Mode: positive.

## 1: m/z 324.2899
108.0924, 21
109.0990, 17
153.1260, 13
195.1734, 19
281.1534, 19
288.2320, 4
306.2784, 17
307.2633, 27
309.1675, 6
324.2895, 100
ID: The ion is C20H38NO2+. Estimated probability 1.00. Observed at 390 s.

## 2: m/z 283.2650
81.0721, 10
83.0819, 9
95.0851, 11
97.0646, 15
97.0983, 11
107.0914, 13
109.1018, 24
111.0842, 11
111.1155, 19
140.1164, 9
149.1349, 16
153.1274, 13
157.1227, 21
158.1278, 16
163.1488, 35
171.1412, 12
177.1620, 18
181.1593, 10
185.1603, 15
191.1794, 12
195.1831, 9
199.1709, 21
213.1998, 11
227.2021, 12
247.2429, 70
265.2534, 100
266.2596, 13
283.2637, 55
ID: The ion is C18H35O2+. Estimated probability 0.90. Observed at 459 s.

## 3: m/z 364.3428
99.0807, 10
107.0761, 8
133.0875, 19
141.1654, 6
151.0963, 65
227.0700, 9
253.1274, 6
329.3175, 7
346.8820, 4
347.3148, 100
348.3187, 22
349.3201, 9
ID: Likely formula C20H42O4 ([M+NH4]+, ion C20H46NO4+). Estimated probability 0.95. Observed at 439 s.
Chance of each structure for C20H42O4 [M+NH4]+: 47% 2-[2-(2-tetradecoxyethoxy)ethoxy]ethanol, CCCCCCCCCCCCCCOCCOCCOCCO; 53% not listed

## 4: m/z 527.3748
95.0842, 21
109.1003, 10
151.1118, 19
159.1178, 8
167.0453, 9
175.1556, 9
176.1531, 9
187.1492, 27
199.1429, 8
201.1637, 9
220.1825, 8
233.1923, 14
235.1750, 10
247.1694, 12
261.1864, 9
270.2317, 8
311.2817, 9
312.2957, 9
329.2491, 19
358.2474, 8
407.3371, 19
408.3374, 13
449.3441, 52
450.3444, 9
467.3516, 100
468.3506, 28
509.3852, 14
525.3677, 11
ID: The ion is C33H51O5+. Estimated probability 0.99. Observed at 467 s.
Chance of each structure for C33H50O5 [M+H]+: 6% COC(=O)C12CCC3(C)C(=CCC4C5(C)CCC(=O)C(C)(C)C5CCC43C)C1CC(C)(C)C(OC(C)=O)C2; 5% COC(=O)C12CCC(C)=C(C=CC34OC3(C)CCC3C(C)(C)C(OC(C)=O)CCC34C)C1CC(C)(C)CC2; 89% not listed

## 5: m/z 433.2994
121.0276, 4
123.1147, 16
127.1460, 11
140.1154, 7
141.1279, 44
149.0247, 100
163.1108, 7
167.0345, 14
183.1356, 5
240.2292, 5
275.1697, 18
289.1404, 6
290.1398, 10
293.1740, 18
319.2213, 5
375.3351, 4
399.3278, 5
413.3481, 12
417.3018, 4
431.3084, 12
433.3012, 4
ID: Unassigned. Observed at 456 s.

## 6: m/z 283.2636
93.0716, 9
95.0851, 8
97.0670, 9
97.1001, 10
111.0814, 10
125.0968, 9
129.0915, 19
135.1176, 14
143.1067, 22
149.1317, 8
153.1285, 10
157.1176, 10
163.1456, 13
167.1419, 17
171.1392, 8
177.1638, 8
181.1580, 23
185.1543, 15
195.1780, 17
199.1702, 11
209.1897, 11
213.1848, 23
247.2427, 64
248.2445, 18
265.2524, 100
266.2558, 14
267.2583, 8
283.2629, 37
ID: The ion is C18H35O2+. Estimated probability 1.00. Observed at 457 s.

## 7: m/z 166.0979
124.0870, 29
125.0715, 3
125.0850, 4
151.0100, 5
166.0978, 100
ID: Likely formula C8H11N3O ([M+H]+, ion C8H12N3O+). Class: Organonitrogen compounds. Estimated probability 0.97. Observed at 569 s.
Chance of each structure for C8H11N3O [M+H]+: 5% N-(4,6-dimethylpyrimidin-2-yl)acetamide, CC(=O)Nc1nc(C)cc(C)n1; 5% N-(2,5-dimethylpyrimidin-4-yl)acetamide, CC(=O)Nc1nc(C)ncc1C (in silico); 90% not listed

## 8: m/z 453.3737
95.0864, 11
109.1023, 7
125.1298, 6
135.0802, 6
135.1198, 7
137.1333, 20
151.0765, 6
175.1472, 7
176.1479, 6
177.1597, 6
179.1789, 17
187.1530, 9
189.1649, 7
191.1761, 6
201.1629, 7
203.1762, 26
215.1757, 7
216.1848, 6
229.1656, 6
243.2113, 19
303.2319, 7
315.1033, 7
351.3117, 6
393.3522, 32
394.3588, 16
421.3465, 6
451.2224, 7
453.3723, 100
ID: The ion is C31H49O2+. Estimated probability 0.94. Observed at 526 s.
Chance of each structure for C31H48O2 [M+H]+: 14% COC(=O)C12CCC(C)(C)CC1C1=CCC3C4(C)CCC(=C(C)C)C4CCC3(C)C1(C)CC2; 13% COC(=O)C12CCC(C)(C)CC1C1=CCC3C4(C)CC=CC(C)(C)C4CCC3(C)C1(C)CC2; 4% COC(=O)C12CCC(C)(C)CC1C1=CCC3C4(C)CCC(C)C(C)=C4CCC3(C)C1(C)CC2; 69% not listed

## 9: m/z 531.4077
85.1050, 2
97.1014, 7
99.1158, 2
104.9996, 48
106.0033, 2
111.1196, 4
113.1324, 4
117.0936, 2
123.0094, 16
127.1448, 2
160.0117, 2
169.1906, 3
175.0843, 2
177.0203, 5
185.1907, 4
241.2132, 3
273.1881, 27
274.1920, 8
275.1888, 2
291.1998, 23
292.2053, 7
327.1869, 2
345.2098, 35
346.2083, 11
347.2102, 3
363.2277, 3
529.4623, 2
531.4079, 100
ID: C30H58O5S, [M+H]+: CCCCCCCCCCCCOC(=O)CCSCCC(=O)OCCCCCCC(O)CCCCC or an isomer (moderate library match). The spectrum does not place double bonds or branches. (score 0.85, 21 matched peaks). Observed at 536 s.

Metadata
Species: Homo sapiens
Acquired on: maXis
Study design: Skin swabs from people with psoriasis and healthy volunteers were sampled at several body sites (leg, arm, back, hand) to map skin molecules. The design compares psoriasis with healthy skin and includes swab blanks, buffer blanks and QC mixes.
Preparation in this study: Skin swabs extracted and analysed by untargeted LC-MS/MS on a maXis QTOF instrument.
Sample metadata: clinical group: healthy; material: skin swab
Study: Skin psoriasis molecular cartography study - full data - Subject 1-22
Keywords: Skin, Psoriasis
